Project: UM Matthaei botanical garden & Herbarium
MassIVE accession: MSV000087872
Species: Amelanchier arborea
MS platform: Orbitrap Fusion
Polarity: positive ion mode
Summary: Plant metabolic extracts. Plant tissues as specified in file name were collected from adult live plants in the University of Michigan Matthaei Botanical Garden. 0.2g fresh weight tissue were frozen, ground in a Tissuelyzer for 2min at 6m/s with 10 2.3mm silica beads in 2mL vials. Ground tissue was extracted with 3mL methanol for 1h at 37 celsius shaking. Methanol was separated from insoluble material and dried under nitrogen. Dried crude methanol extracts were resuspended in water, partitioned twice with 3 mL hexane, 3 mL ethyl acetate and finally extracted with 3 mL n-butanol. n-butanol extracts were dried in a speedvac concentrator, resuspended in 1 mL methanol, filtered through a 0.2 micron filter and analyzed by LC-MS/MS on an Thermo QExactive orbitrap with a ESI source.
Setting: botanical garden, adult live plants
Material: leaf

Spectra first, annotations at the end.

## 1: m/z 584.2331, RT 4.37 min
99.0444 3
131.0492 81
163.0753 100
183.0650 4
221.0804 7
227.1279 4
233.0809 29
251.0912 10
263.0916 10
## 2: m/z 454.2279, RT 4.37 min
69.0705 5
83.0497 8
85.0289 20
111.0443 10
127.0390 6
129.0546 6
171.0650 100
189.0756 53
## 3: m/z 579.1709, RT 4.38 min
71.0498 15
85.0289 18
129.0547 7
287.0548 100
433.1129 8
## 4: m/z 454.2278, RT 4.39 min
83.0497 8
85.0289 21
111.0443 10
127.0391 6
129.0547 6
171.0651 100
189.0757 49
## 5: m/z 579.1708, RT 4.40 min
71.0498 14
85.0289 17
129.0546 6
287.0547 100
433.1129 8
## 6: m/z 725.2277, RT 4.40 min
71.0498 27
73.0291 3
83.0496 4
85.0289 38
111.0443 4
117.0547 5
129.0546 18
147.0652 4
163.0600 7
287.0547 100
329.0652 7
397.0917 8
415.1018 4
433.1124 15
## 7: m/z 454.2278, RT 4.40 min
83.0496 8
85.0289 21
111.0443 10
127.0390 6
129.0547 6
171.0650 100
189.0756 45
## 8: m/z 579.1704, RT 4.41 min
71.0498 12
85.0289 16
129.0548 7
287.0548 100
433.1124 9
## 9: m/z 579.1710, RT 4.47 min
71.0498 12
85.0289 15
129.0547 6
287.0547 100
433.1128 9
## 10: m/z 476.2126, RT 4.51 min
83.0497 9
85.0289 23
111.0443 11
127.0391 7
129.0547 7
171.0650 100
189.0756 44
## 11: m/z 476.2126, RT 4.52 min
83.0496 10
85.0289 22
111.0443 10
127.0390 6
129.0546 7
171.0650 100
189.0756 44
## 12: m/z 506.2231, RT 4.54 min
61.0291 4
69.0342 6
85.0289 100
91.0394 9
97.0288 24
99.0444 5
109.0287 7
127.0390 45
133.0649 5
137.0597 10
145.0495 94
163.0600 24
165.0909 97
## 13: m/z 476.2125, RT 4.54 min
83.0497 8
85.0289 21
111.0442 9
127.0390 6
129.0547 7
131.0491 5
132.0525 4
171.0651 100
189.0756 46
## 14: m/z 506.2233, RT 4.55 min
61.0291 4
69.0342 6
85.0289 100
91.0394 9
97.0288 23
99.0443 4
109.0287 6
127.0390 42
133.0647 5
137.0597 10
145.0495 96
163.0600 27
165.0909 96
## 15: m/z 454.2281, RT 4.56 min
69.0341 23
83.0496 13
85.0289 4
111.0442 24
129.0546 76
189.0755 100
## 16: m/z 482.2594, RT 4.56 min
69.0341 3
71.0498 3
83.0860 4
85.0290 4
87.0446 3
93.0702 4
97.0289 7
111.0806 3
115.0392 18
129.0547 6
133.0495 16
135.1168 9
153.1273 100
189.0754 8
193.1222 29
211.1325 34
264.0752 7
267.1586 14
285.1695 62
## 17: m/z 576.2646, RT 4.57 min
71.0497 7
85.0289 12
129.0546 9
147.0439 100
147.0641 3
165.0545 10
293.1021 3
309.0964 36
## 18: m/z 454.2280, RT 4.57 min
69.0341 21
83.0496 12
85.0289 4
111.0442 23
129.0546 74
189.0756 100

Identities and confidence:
1 (584.2331): Level 3: related to the [M+NH4]+ ion of 8-Hydroxypinoresinol 4'-glucoside, COc1cc(C2OCC3C(c4ccc(OC5OC(CO)C(O)C(O)C5O)c(OC)c4)OCC23O)ccc1O, with +CH2O (+30.0106 Da). Ion C27H38NO13+, neutral C27H34O13.
Peak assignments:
131.0492: C9H7O+
163.0753: C10H11O2+
183.0650: C9H11O4+
221.0804: C12H13O4+
233.0809: C13H13O4+
251.0912: C13H15O5+
263.0916: C14H15O5+
2 (454.2279): C19H36NO11+; most likely C19H32O11 as [M+NH4]+. No structure assigned. Class: Fatty Acyls.
Peak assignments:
69.0705: C5H9+
83.0497: C5H7O+
85.0289: C4H5O2+
111.0443: C6H7O2+
127.0390: C6H7O3+
129.0546: C6H9O3+
171.0650: C8H11O4+
189.0756: C8H13O5+
3 (579.1709): Kaempferitrin, C27H30O14, [M+H]+, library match (level 2). SMILES CC1OC(Oc2cc(O)c3c(=O)c(OC4OC(C)C(O)C(O)C4O)c(-c4ccc(O)cc4)oc3c2)C(O)C(O)C1O Isomers are not excluded.
Peak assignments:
71.0498: C4H7O+
85.0289: C4H5O2+
129.0547: C6H9O3+
287.0548: C15H11O6+
433.1129: C21H21O10+
4 (454.2278): C19H36NO11+; most likely C19H32O11 as [M+NH4]+. No structure assigned. Class: Fatty Acyls.
Peak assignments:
83.0497: C5H7O+
85.0289: C4H5O2+
111.0443: C6H7O2+
127.0391: C6H7O3+
129.0547: C6H9O3+
171.0651: C8H11O4+
189.0757: C8H13O5+
5 (579.1708): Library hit: Kaempferitrin; C27H30O14; [M+H]+; CC1OC(Oc2cc(O)c3c(=O)c(OC4OC(C)C(O)C(O)C4O)c(-c4ccc(O)cc4)oc3c2)C(O)C(O)C1O. Stereochemistry is not determined.
Peak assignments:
71.0498: C4H7O+
85.0289: C4H5O2+
129.0546: C6H9O3+
287.0547: C15H11O6+
433.1129: C21H21O10+
6 (725.2277): C33H41O18+; most likely C33H40O18 as [M+H]+. No structure assigned. Class: Flavonoids.
Peak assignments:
71.0498: C4H7O+
83.0496: C5H7O+
85.0289: C4H5O2+
117.0547: C5H9O3+
129.0546: C6H9O3+
147.0652: C6H11O4+
163.0600: C6H11O5+
287.0547: C15H11O6+
329.0652: C17H13O7+
397.0917: C21H17O8+
415.1018: C21H19O9+
433.1124: C21H21O10+
Candidates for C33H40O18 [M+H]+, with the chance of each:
Kaempferol-3-Rhamnoside-4''-Rhamnoside-7-Rhamnoside, CC1OC(Oc2cc(O)c3c(=O)c(OC4OC(C)C(OC5OC(C)C(O)C(O)C5O)C(O)C4O)c(-c4ccc(O)cc4)oc3c2)C(O)C(O)C1O, p=0.05
CC1OC(OC2C(C)OC(Oc3c(-c4ccc(O)cc4)oc4cc(O)cc(O)c4c3=O)C(OC3OC(C)C(O)C(O)C3O)C2O)C(O)C(O)C1O (in silico), p=0.05
CC1OC(Oc2cc(O)c3c(=O)c(OC4OC(C)C(O)C(O)C4OC4OC(C)C(O)C(O)C4O)c(-c4ccc(O)cc4)oc3c2)C(O)C(O)C1O, p=0.04
something else, p=0.86
7 (454.2278): C19H36NO11+; most likely C19H32O11 as [M+NH4]+. No structure assigned. Class: Fatty Acyls.
Peak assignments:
83.0496: C5H7O+
85.0289: C4H5O2+
111.0443: C6H7O2+
127.0390: C6H7O3+
129.0547: C6H9O3+
171.0650: C8H11O4+
189.0756: C8H13O5+
8 (579.1704): Level 2: Kaempferitrin | C27H30O14 | [M+H]+ | C1(O)C(Oc2c(-c3ccc(O)cc3)oc3cc(OC4OC(C)C(O)C(O)C4O)cc(O)c3c2=O)OC(C)C(O)C1O Stereochemistry is not determined.
Peak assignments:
71.0498: C4H7O+
85.0289: C4H5O2+
129.0548: C6H9O3+
287.0548: C15H11O6+
433.1124: C21H21O10+
9 (579.1710): [M+H]+ of Kaempferitrin (C27H30O14); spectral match. c1(=O)c(OC2OC(C)C(O)C(O)C2O)c(-c2ccc(O)cc2)oc2cc(OC3OC(C)C(O)C(O)C3O)cc(O)c12 No standard was run, so an isomer is possible. Class: Phenylpropanoids and polyketides / Flavonoids.
Peak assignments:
71.0498: C4H7O+
85.0289: C4H5O2+
129.0547: C6H9O3+
287.0547: C15H11O6+
433.1128: C21H21O10+
10 (476.2126): C21H34NO11+; most likely C21H30O11 as [M+NH4]+. No structure assigned. Class: Organooxygen compounds.
Peak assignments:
83.0497: C5H7O+
85.0289: C4H5O2+
111.0443: C6H7O2+
127.0391: C6H7O3+
129.0547: C6H9O3+
171.0650: C8H11O4+
189.0756: C8H13O5+
11 (476.2126): C21H34NO11+; most likely C21H30O11 as [M+NH4]+. No structure assigned. Class: Organooxygen compounds.
Peak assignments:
83.0496: C5H7O+
85.0289: C4H5O2+
111.0443: C6H7O2+
127.0390: C6H7O3+
129.0546: C6H9O3+
171.0650: C8H11O4+
189.0756: C8H13O5+
12 (506.2231): Level 3: related to the [M+NH4]+ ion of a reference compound, C=CCc1ccc(OC2OC(COC3OC(CO)C(O)C(O)C3O)C(O)C(O)C2O)c(O)c1, with +CH2 (+14.0157 Da). Likely C22H32O12, observed as [M+NH4]+. Most simply one more CH2 (methylated form or homolog), position undetermined.
Peak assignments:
61.0291: C2H5O2+
69.0342: C4H5O+
85.0289: C4H5O2+
91.0394: C3H7O3+
97.0288: C5H5O2+
99.0444: C5H7O2+
109.0287: C6H5O2+
127.0390: C6H7O3+
133.0649: C9H9O+
137.0597: C8H9O2+
145.0495: C6H9O4+
163.0600: C6H11O5+
165.0909: C10H13O2+
13 (476.2125): C21H34NO11+; most likely C21H30O11 as [M+NH4]+. No structure assigned.
Peak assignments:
83.0497: C5H7O+
85.0289: C4H5O2+
111.0442: C6H7O2+
127.0390: C6H7O3+
129.0547: C6H9O3+
131.0491: C9H7O+
171.0651: C8H11O4+
189.0756: C8H13O5+
14 (506.2233): Level 3: related to the [M+NH4]+ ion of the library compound, C=CCc1ccc(OC2OC(COC3OC(CO)C(O)C(O)C3O)C(O)C(O)C2O)c(O)c1, with +CH2 (+14.0157 Da). So [M+NH4]+ of C22H32O12. Most simply one more CH2 (methylated form or homolog), position undetermined.
Peak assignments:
61.0291: C2H5O2+
69.0342: C4H5O+
85.0289: C4H5O2+
91.0394: C3H7O3+
97.0288: C5H5O2+
99.0443: C5H7O2+
109.0287: C6H5O2+
127.0390: C6H7O3+
133.0647: C9H9O+
137.0597: C8H9O2+
145.0495: C6H9O4+
163.0600: C6H11O5+
165.0909: C10H13O2+
15 (454.2281): C19H36NO11+; most likely C19H32O11 as [M+NH4]+. No structure assigned. Class: Fatty Acyls.
Peak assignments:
69.0341: C4H5O+
83.0496: C5H7O+
111.0442: C6H7O2+
129.0546: C6H9O3+
189.0755: C8H13O5+
16 (482.2594): C21H40NO11+; most likely C21H36O11 as [M+NH4]+. No structure assigned.
Peak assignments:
85.0290: C4H5O2+
97.0289: C5H5O2+
115.0392: C5H7O3+
129.0547: C6H9O3+
133.0495: C5H9O4+
135.1168: C10H15+
153.1273: C10H17O+
189.0754: C8H13O5+
193.1222: C12H17O2+
211.1325: C12H19O3+
285.1695: C15H25O5+
17 (576.2646): C26H42NO13+; most likely C26H38O13 as [M+NH4]+. No structure assigned.
Peak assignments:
71.0497: C4H7O+
85.0289: C4H5O2+
129.0546: C6H9O3+
147.0439: C9H7O2+
165.0545: C9H9O3+
309.0964: C15H17O7+
18 (454.2280): C19H36NO11+; most likely C19H32O11 as [M+NH4]+. No structure assigned. Class: Fatty Acyls.
Peak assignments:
69.0341: C4H5O+
83.0496: C5H7O+
85.0289: C4H5O2+
111.0442: C6H7O2+
129.0546: C6H9O3+
189.0756: C8H13O5+
